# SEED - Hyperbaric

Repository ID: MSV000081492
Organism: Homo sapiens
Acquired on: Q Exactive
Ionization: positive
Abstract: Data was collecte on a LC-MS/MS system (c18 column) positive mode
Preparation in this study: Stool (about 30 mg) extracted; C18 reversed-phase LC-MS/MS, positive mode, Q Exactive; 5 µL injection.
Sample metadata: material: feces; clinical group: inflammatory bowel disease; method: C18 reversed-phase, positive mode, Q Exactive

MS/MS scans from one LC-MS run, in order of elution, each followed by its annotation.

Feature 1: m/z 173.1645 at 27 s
86.0965 100.00 C5H12N+ (C4H9NO lost), 114.0914 61.28 C6H12NO+ (C3H9N lost), 173.1649 44.53 C9H21N2O+ precursor, 156.1384 41.48 C9H18NO+ (NH3 lost), 131.1179 31.64 C6H15N2O+ (C3H6 lost), 72.0810 11.76 C4H10N+, 100.0756 8.96 C5H10NO+ (C4H11N lost), 103.1230 7.35 C5H15N2+ (C4H6O lost), 71.0494 6.19 C4H7O+, 87.0997 3.36
ID: Ion C9H21N2O+, likely [M+H]+ of C9H20N2O; structure open. Likely class: Carboximidic acids and derivatives. (p = 1.00).
Possible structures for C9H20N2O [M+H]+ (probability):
N-(5-aminopentyl)butanamide, CCCC(=O)NCCCCCN (in silico), p=10%
N-(5-aminopentyl)-2-methylpropanamide, CC(C)C(=O)NCCCCCN, p=9%
not listed, p=81%

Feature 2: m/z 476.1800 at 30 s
230.1136 100.00 C9H16N3O4+, 70.0654 75.24 C4H8N+, 213.0869 14.73 C9H13N2O4+, 171.0764 14.65 C7H11N2O3+, 133.0607 10.91 C4H9N2O3+, 219.0799 8.00, 231.1168 4.82, 86.0965 4.33 C5H12N+, 129.1022 3.38, 56.0499 3.35
ID: The ion is C18H30N5O8S+. Likely class: Carboxylic acids and derivatives. (p = 0.99)

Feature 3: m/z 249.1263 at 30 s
72.0810 100.00 C4H10N+ valine immonium, 150.0583 25.00 C5H12NO2S+ from *NC(CCSC)C(=O)O, 231.0877 20.53, 116.0706 9.52, 104.0528 8.81 C4H10NS+, 133.0317 5.53 C5H9O2S+ from *C(CCSC)C(=O)O, 55.0547 4.90 C4H7+, 249.1260 4.69 C10H21N2O3S+ precursor, 56.0499 4.24 C3H6N+, 106.0486 3.89
ID: Level 2: C10H20N2O3S | [M+H]+ | CSCCC(NC(=O)C(N)C(C)C)C(=O)O A positional isomer or stereoisomer could give the same spectrum. Belongs to Organic acids and derivatives / Carboxylic acids and derivatives.

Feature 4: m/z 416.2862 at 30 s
129.1022 100.00 C6H13N2O+, 84.0809 53.61 C5H10N+, 416.2871 25.61 C19H38N5O5+ precursor, 86.0965 19.12 C5H12N+, 183.1492 10.02 C10H19N2O+, 228.1706 9.78 C11H22N3O2+, 72.0810 9.20 C4H10N+, 101.1073 7.50 C5H13N2+, 70.0654 6.56 C4H8N+, 197.1647 6.09 C11H21N2O+
ID: Ion C19H38N5O5+, likely [M+H]+ of C19H37N5O5; structure open. Likely class: Carboxylic acids and derivatives. (p = 0.97).
Possible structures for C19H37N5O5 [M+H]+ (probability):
CC(NC(=O)C(NC(=O)C(NC(=O)C(N)CCCCN)C(C)C)C(C)C)C(=O)O (in silico), p=19%
not listed, p=81%

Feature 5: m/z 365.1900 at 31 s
281.1492 100.00 C14H21N2O4+ (CH8O4 lost), 129.1022 31.40 C6H13N2O+, 86.0965 28.56 C5H12N+, 329.1704 26.93 C15H25N2O6+ (2 H2O lost), 84.0809 23.52 C5H10N+, 311.1595 21.62 C15H23N2O5+ (3 H2O lost), 70.0654 21.50 C4H8N+, 122.0600 20.75 C7H8NO+, 203.1390 18.40 C9H19N2O3+, 132.1019 17.14 C6H14NO2+
ID: Ion C15H29N2O8+, likely [M+H]+ of C15H28N2O8; structure open. Likely class: Carboxylic acids and derivatives. (p = 0.93)

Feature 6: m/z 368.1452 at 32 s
120.0808 100.00 C8H10N+, 136.0757 70.75 C8H10NO+, 182.0812 69.73 C9H12NO3+, 159.0765 52.29 C6H11N2O3+, 141.0658 44.73 C6H9N2O2+, 165.0546 40.70 C9H9O3+, 203.1391 34.01, 132.1019 32.84 C6H14NO2+, 187.0713 28.66 C7H11N2O4+, 207.1127 26.46 C11H15N2O2+
ID: Ion C16H22N3O7+, likely [M+H]+ of C16H21N3O7; structure open. (p = 0.97)

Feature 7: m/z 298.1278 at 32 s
234.1125 100.00 C13H16NO3+ (CH2O2 + H2O lost), 280.1175 90.87 C14H18NO5+ (H2O lost), 262.1071 81.05 C14H16NO4+ (2 H2O lost), 120.0808 60.94 C8H10N+, 70.0654 33.15 C4H8N+, 110.0713 30.40, 74.0603 24.93 C3H8NO+, 132.0808 20.41 C9H10N+, 84.0809 19.10 C5H10N+, 131.0578 17.69
ID: Ion C14H20NO6+, likely [M+H]+ of C14H19NO6; structure open. Likely class: Carboxylic acids and derivatives. (p = 0.94).
Possible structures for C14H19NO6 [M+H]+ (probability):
O=C(O)C(Cc1ccccc1)NCC1(O)OCC(O)C1O, p=24%
O=C(O)C(Cc1ccccc1)NCC(=O)C(O)C(O)CO, p=19%
not listed, p=57%

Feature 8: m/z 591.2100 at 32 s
230.1136 100.00 C9H16N3O4+, 70.0654 65.14 C4H8N+, 104.0528 29.91 C4H10NS+, 213.0869 14.40 C9H13N2O4+, 133.0607 10.19 C4H9N2O3+, 56.0499 8.01 C3H6N+, 231.0613 5.53 C8H11N2O6+, 231.1171 5.09, 185.0557 4.88 C7H9N2O4+, 86.0965 3.84
ID: The ion is C22H35N6O11S+. Likely class: Polypeptides. (p = 0.99)

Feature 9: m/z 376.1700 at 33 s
201.1233 100.00 C9H17N2O3+, 86.0965 56.30 C5H12N+, 148.0604 21.55 C5H10NO4+, 341.1711 21.28, 229.1183 18.59 C10H17N2O4+, 293.1490 17.80, 143.1179 16.76 C7H15N2O+, 84.0809 16.35 C5H10N+, 216.1232 16.05 C10H18NO4+, 189.1233 11.24 C8H17N2O3+
ID: Ion C15H26N3O8+, likely [M+H]+ of C15H25N3O8; structure open. (p = 0.92).
Possible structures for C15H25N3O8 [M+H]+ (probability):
Asp-Ile-Glu, CCC(C)C(NC(=O)C(N)CC(=O)O)C(=O)NC(CCC(=O)O)C(=O)O, p=7%
Asp-Leu-Glu, CC(C)CC(NC(=O)C(N)CC(=O)O)C(=O)NC(CCC(=O)O)C(=O)O, p=5%
not listed, p=88%

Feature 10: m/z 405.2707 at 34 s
132.1019 100.00 C6H14NO2+, 203.1391 95.95 C9H19N2O3+, 86.0965 35.82 C5H12N+, 157.1336 25.90 C8H17N2O+, 204.1426 5.81, 185.1284 5.03 C9H17N2O2+, 133.1053 3.90
ID: The ion is C18H37N4O6+. (p = 0.93)

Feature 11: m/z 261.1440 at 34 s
197.1285 100.00 C10H17N2O2+ (CH2O2 + H2O lost), 86.0965 91.60 C5H12N+, 132.1019 81.74 C6H14NO2+, 84.0445 65.82 C4H6NO+, 243.1337 60.35 C11H19N2O4+ (H2O lost), 129.0658 15.39 C5H9N2O2+, 102.0550 14.64 C4H8NO2+, 225.1234 7.95 C11H17N2O3+ (2 H2O lost), 242.1499 7.93, 143.1179 7.67 C7H15N2O+
ID: Ion C11H21N2O5+, likely [M+H]+ of C11H20N2O5; structure open. Likely class: Carboxylic acids and derivatives. (p = 0.99).
Possible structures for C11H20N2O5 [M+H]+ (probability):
glutamylisoleucine, CCC(C)C(NC(=O)C(N)CCC(=O)O)C(=O)O, p=43%
Glu-Leu, CC(C)CC(NC(=O)C(N)CCC(=O)O)C(=O)O, p=3%
gamma-Glu-Ile, CCC(C)C(NC(=O)CCC(N)C(=O)O)C(=O)O, p=3%
not listed, p=51%

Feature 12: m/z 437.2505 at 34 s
251.1501 100.00 C12H19N4O2+, 223.1555 86.08 C11H19N4O+, 110.0712 68.70 C5H8N3+, 178.1338 29.83 C10H16N3+, 187.1077 24.62 C8H15N2O3+, 70.0654 13.31 C4H8N+, 138.0662 11.90 C6H8N3O+, 252.1531 7.45, 206.1288 6.99 C11H16N3O+, 86.0965 6.31 C5H12N+
ID: Ion C20H33N6O5+, likely [M+H]+ of C20H32N6O5; structure open. Likely class: Polypeptides. (p = 0.98).
Possible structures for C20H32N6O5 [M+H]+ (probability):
CCC(C)C(NC(=O)C(N)Cc1cnc[nH]1)C(=O)N1CCCC1C(=O)NC(C)C(=O)O (in silico), p=9%
CC(C)CC(NC(=O)C(N)Cc1cnc[nH]1)C(=O)N1CCCC1C(=O)NC(C)C(=O)O (in silico), p=4%
not listed, p=87%

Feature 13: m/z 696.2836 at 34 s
136.0757 100.00 C8H10NO+, 129.0658 72.56 C5H9N2O2+, 102.0549 71.63 C4H8NO2+, 258.1080 47.83 C10H16N3O5+, 148.0604 46.44 C5H10NO4+, 221.0921 42.53 C11H13N2O3+, 247.1075 28.30 C13H15N2O3+, 187.0712 25.88 C7H11N2O4+, 101.0710 24.12 C4H9N2O+, 292.1287 17.44 C14H18N3O4+
ID: Ion C29H42N7O13+, likely [M+H]+ of C29H41N7O13; structure open. Likely class: Polypeptides. (p = 0.98)

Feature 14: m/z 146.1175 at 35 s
100.1120 100.00 C6H14N+ (CH2O2 lost), 83.0856 45.19 C6H11+ (CH5NO2 lost), 55.0547 12.62 C4H7+ (C3H9NO2 lost), 84.0808 6.87 C5H10N+ (C2H6O2 lost), 72.0810 3.60, 101.1153 3.56, 146.1175 3.17 C7H16NO2+ precursor, 128.1069 2.61, 130.0861 2.32
ID: The ion is C7H16NO2+. Likely class: Carboxylic acids and derivatives. (p = 1.00)

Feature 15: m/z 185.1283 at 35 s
86.0965 100.00 C5H12N+ (C4H5NO2 lost), 157.1336 11.95 C8H17N2O+ (CO lost), 72.0810 11.25 C4H10N+, 140.0706 8.59 C7H10NO2+ (C2H7N lost), 84.9598 7.54, 84.0808 3.47, 126.0912 2.54, 87.0997 2.54, 117.9796 2.52, 70.0653 2.29
ID: The ion is C9H17N2O2+. Likely class: Carboxylic acids and derivatives. (p = 1.00)

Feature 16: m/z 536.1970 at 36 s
298.0915 100.00 C13H16NO7+, 196.0604 57.23 C9H10NO4+, 85.0285 55.71 C4H5O2+, 154.0499 53.17 C7H8NO3+, 97.0284 52.98 C5H5O2+, 316.1022 44.53 C13H18NO8+, 178.0499 43.63 C9H8NO3+, 143.0703 35.82 C7H11O3+, 280.0813 30.40 C13H14NO6+, 166.0499 28.44 C8H8NO3+
ID: Tentative composition C22H34NO14+. (p = 0.65)

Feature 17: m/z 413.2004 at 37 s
413.2008 100.00 C16H30N4NaO7+ precursor, 383.1904 12.27 C15H28N4NaO6+ (CH2O lost), 70.0654 10.40 C4H8N+, 326.1685 5.56 C13H25N3NaO5+ (C3H5NO2 lost), 395.1908 5.20 C16H28N4NaO6+ (H2O lost), 369.1748 4.42 C14H26N4NaO6+ (C2H4O lost), 339.1639 3.96 C13H24N4NaO5+ (C3H6O2 lost), 365.1800 2.95 C15H26N4NaO5+ (CH4O2 lost), 217.1187 2.88 C9H17N2O4+, 86.0965 2.52 C5H12N+
ID: Ion C16H30N4NaO7+, likely [M+Na]+ of C16H30N4O7; structure open. (p = 0.93)

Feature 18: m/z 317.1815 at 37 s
158.0925 100.00 C6H12N3O2+, 141.0658 49.56 C6H9N2O2+, 86.0965 47.63 C5H12N+, 186.0873 44.26 C7H12N3O3+, 132.1019 24.95 C6H14NO2+, 124.0393 24.12 C6H6NO2+, 113.0709 21.07 C5H9N2O+, 201.1233 19.91 C9H17N2O3+, 283.1283 18.21, 237.1233 16.27 C12H17N2O3+ (CH8N2O2 lost)
ID: Ion C13H25N4O5+, likely [M+H]+ of C13H24N4O5; structure open. Likely class: Polypeptides. (p = 1.00).
Possible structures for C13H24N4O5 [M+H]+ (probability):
Asn-Ala-Leu, CC(C)CC(NC(=O)C(C)NC(=O)C(N)CC(N)=O)C(=O)O, p=19%
Asn-Ala-Ile, CCC(C)C(NC(=O)C(C)NC(=O)C(N)CC(N)=O)C(=O)O, p=11%
not listed, p=70%

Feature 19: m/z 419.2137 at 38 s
86.0965 100.00 C5H12N+, 187.0713 22.09 C7H11N2O4+, 159.0765 19.21 C6H11N2O3+, 215.1391 6.60 C10H19N2O3+, 233.1495 6.58 C10H21N2O4+, 72.0810 4.13 C4H10N+, 300.1546 3.78, 120.0655 3.47, 70.0654 3.09, 87.0997 3.03
ID: Ion C17H31N4O8+, likely [M+H]+ of C17H30N4O8; structure open. Likely class: Polypeptides. (p = 0.99)

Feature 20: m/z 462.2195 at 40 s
86.0965 100.00 C5H12N+, 260.0875 69.43 C9H14N3O6+, 203.0662 53.81 C7H11N2O5+, 143.1179 48.12 C7H15N2O+, 345.1772 23.22 C14H25N4O6+, 327.1660 23.11, 171.1128 20.32 C8H15N2O2+, 157.0608 19.29 C6H9N2O3+, 175.0714 16.52 C6H11N2O4+, 60.0448 15.41 C2H6NO+
ID: Ion C18H32N5O9+, likely [M+H]+ of C18H31N5O9; structure open. Likely class: Polypeptides. (p = 0.99)
